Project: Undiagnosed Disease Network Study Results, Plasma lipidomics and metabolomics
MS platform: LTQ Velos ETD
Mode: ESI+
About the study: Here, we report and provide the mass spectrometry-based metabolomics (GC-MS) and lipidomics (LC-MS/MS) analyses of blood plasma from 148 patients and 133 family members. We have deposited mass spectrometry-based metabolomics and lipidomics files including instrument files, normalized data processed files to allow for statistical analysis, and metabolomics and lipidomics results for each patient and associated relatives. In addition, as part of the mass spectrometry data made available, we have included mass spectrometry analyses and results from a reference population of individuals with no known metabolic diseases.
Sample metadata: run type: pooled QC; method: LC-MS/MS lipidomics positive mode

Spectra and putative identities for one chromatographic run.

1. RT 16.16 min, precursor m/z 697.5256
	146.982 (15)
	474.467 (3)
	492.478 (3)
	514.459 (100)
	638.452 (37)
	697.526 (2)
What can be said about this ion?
Lipid SM 32:1;O2 (C37H75N2O6P, [M+Na]+); chains and positions are not fixed.
Peak assignments: 697.526: C37H75N2NaO6P+ (precursor); 638.452: C34H66NNaO6P+ (C3H9N lost); 514.459: C32H61NNaO2+; 146.982: C2H5NaO4P+

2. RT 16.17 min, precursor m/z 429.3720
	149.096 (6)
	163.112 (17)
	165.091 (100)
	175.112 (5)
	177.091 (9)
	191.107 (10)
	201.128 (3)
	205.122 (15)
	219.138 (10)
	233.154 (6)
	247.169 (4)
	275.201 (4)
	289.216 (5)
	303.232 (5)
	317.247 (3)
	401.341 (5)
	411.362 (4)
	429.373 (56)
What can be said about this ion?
Ion formula C29H49O2+; adduct and structure open.
Peak assignments: 429.373: C29H49O2+ (precursor); 411.362: C29H47O+ (H2O lost); 401.341: C27H45O2+ (C2H4 lost); 303.232: C20H31O2+; 289.216: C19H29O2+; 247.169: C16H23O2+; 233.154: C15H21O2+; 219.138: C14H19O2+; 205.122: C13H17O2+; 191.107: C12H15O2+; 177.091: C11H13O2+; 175.112: C12H15O+; 165.091: C10H13O2+; 163.112: C11H15O+; 149.096: C10H13O+

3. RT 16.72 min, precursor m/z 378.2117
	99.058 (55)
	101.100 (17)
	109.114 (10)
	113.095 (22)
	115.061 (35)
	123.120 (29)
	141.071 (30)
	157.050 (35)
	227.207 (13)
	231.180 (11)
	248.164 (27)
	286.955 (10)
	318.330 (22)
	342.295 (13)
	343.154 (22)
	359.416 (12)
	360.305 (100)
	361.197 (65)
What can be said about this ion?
Not annotated.

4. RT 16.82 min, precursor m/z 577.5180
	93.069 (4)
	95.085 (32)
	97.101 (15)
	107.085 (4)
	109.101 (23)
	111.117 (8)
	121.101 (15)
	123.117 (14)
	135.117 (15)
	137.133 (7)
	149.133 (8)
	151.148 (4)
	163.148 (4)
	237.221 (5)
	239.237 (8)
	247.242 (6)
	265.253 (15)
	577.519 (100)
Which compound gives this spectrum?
Ion formula C37H69O4+; adduct and structure open.
Peak assignments: 577.519: C37H69O4+ (precursor); 265.253: C18H33O+; 247.242: C18H31+; 239.237: C16H31O+; 237.221: C16H29O+; 163.148: C12H19+; 151.148: C11H19+; 149.133: C11H17+; 137.133: C10H17+; 135.117: C10H15+; 123.117: C9H15+; 121.101: C9H13+; 111.117: C8H15+; 109.101: C8H13+; 107.085: C8H11+; 97.101: C7H13+; 95.085: C7H11+; 93.069: C7H9+

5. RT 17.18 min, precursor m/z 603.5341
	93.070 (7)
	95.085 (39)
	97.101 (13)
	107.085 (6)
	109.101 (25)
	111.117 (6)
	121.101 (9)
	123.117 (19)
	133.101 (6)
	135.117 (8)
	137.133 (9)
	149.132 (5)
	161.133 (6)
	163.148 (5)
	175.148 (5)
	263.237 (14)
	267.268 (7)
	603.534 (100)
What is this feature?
Ion C39H71O4+, likely [M+H-H2O]+ of C39H72O5; structure open.
Peak assignments: 603.534: C39H71O4+ (precursor); 267.268: C18H35O+; 263.237: C18H31O+; 175.148: C13H19+; 163.148: C12H19+; 161.133: C12H17+; 149.132: C11H17+; 137.133: C10H17+; 135.117: C10H15+; 133.101: C10H13+; 123.117: C9H15+; 121.101: C9H13+; 111.117: C8H15+; 109.101: C8H13+; 107.085: C8H11+; 97.101: C7H13+; 95.085: C7H11+; 93.070: C7H9+

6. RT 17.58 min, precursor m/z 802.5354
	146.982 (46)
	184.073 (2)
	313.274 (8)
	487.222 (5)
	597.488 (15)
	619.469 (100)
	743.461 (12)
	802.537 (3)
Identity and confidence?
Ion C44H78NNaO8P+, likely [M+Na]+ of C44H78NO8P; structure open.
Peak assignments: 802.537: C44H78NNaO8P+ (precursor); 743.461: C41H69NaO8P+ (C3H9N lost); 487.222: C25H37NaO6P+; 313.274: C19H37O3+; 146.982: C2H5NaO4P+

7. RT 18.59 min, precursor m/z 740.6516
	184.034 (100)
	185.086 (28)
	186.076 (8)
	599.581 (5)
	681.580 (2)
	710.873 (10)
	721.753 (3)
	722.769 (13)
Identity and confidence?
No annotation.

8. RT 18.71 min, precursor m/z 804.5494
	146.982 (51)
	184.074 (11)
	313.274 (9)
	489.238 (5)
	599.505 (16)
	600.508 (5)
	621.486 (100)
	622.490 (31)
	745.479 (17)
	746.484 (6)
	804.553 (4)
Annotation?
Ion C44H80NNaO8P+, likely [M+Na]+ of C44H80NO8P; structure open.
Peak assignments: 804.553: C44H80NNaO8P+ (precursor); 745.479: C41H71NaO8P+ (C3H9N lost); 599.505: C39H67O4+; 489.238: C25H39NaO6P+; 313.274: C19H37O3+; 146.982: C2H5NaO4P+

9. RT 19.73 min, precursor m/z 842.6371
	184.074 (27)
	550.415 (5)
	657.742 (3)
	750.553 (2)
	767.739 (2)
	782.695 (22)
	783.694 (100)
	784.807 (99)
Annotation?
Not annotated.

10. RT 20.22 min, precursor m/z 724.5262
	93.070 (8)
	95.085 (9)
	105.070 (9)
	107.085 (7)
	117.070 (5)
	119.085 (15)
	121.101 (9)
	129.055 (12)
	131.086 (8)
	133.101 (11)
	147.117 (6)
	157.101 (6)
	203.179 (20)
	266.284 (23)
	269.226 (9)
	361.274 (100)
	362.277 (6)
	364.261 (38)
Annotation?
Ion formula C41H75NO7P+; adduct and structure open.
Peak assignments: 364.261: C18H39NO4P+; 361.274: C23H37O3+; 269.226: C20H29+; 266.284: C18H36N+; 203.179: C15H23+; 157.101: C12H13+; 147.117: C11H15+; 133.101: C10H13+; 131.086: C10H11+; 129.055: C6H9O3+; 121.101: C9H13+; 119.085: C9H11+; 117.070: C9H9+; 107.085: C8H11+; 105.070: C8H9+; 95.085: C7H11+; 93.070: C7H9+

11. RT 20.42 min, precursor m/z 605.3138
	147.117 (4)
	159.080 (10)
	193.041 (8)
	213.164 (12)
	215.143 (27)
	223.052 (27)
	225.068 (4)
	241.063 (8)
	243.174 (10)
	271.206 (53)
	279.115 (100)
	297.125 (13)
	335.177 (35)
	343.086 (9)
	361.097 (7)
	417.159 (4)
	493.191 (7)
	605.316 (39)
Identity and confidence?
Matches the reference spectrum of Bis (2,4-di-tert-butylphenyl) pentaerythritol diphosphite. Formula C33H50O6P2, ion [M+H]+, structure CC(C)(C)c1ccc(OP2OCC3(CO2)COP(Oc2ccc(C(C)(C)C)cc2C(C)(C)C)OC3)c(C(C)(C)C)c1.
Peak assignments: 605.316: C33H51O6P2+ (precursor); 335.177: C19H28O3P+; 279.115: C15H20O3P+; 271.206: C19H27O+; 243.174: C17H23O+; 223.052: C11H12O3P+; 215.143: C15H19O+; 213.164: C16H21+; 159.080: C11H11O+

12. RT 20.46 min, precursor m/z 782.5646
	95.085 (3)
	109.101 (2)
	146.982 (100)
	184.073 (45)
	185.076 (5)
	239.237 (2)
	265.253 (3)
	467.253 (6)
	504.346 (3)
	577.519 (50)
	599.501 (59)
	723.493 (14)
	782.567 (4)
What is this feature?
Lipid PC 34:1 (C42H82NO8P, [M+Na]+); chains and positions are not fixed.
Peak assignments: 782.567: C42H82NNaO8P+ (precursor); 723.493: C39H73NaO8P+ (C3H9N lost); 467.253: C23H41NaO6P+; 146.982: C2H5NaO4P+
